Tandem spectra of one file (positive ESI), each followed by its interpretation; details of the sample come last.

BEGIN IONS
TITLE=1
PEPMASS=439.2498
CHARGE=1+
105.0707 31 C8H9+
107.0853 61 C8H11+
119.0845 46 C9H11+
121.0991 27
133.0995 44 C10H13+
143.0854 28 C11H11+
145.1005 78 C11H13+
147.1171 86 C11H15+
157.1009 21 C12H13+
159.1166 98 C12H15+
161.1324 34 C12H17+
171.1175 24 C13H15+
173.1312 42 C13H17+
199.1476 33 C15H19+
213.1644 56 C16H21+
215.1767 29
227.1792 23 C17H23+
231.1722 25 C16H23O+
233.1899 27 C16H25O+
254.2007 22
311.1278 26 C16H23O4S+
313.1439 100 C16H25O4S+
325.1429 36
327.1628 56 C17H27O4S+
341.2824 78 C24H37O+
342.2845 23
421.2404 87 C24H37O4S+
422.2457 21
END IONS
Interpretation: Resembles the [M+H-2H2O]+ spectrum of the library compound (CC(CCCO)C1CCC2C3C(O)CC4CC(O)CCC4(C)C3CC(O)C12C, m/z 359.2945); the precursor differs by +O3S. That gives C24H39O5S+. Reads as sulfate added. Treat the relationship as a lead only. Retention 258 s.

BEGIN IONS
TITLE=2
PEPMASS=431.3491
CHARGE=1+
95.0856 37
107.0841 48 C8H11+
109.1002 49 C8H13+
121.0986 43
123.1162 36 C9H15+
133.1003 56 C10H13+
145.1005 62 C11H13+
147.1162 43 C11H15+
159.1162 54 C12H15+
161.1313 35 C12H17+
171.1159 35 C13H15+
173.1311 28 C13H17+
175.1512 28
185.1334 41 C14H17+
187.1483 58 C14H19+
201.1613 44
211.1484 43 C16H19+
213.1635 84 C16H21+
215.1815 28
225.1652 33 C17H21+
231.1724 33
253.1937 44
255.2128 36 C19H27+
271.2026 79 C19H27O+
283.2419 36
395.3292 64 C28H43O+
413.3395 100 C28H45O2+
414.3416 31
END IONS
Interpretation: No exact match. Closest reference: a known compound, CC(CO)C(O)CCC(C)C1CCC2C3C(O)CC4CC(O)CCC4(C)C3CC(O)C12C ([M+H-2H2O]+ 417.3363), shifted by +14.0157 (+CH2). That gives C28H47O3+. The link is tentative. Retention 278 s.

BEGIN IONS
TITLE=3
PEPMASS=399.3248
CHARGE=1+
95.0852 24 C7H11+
105.0697 35 C8H9+
107.0851 84 C8H11+
109.0990 54
119.0835 31
121.1009 30 C9H13+
133.1025 47 C10H13+
135.1175 39 C10H15+
145.0997 75 C11H13+
147.1161 100 C11H15+
149.1303 27
157.1023 34 C12H13+
159.1156 80 C12H15+
161.1329 61 C12H17+
171.1166 33 C13H15+
173.1316 70 C13H17+
175.1460 24
185.1316 23 C14H17+
187.1477 42 C14H19+
199.1476 66 C15H19+
213.1636 58 C16H21+
227.1783 34 C17H23+
241.1959 22 C18H25+
255.2054 29
273.2184 48 C19H29O+
381.3134 75 C27H41O+
382.3183 22
399.3250 45 precursor
END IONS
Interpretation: Level 3: related to the [M+H-2H2O]+ ion of Latimerol, CC(CCCC(CO)CO)C1CCC2C3C(O)CC4CC(O)CCC4(C)C3CC(O)C12C, with -H2O (-18.0106 Da). Ion formula C27H43O2+. Retention 345 s.

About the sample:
Source given for the study: animalia
MS platform: maXis
Preparation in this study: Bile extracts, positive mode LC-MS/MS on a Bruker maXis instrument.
Material: bile
Method: positive mode LC-MS/MS, maXis
Title: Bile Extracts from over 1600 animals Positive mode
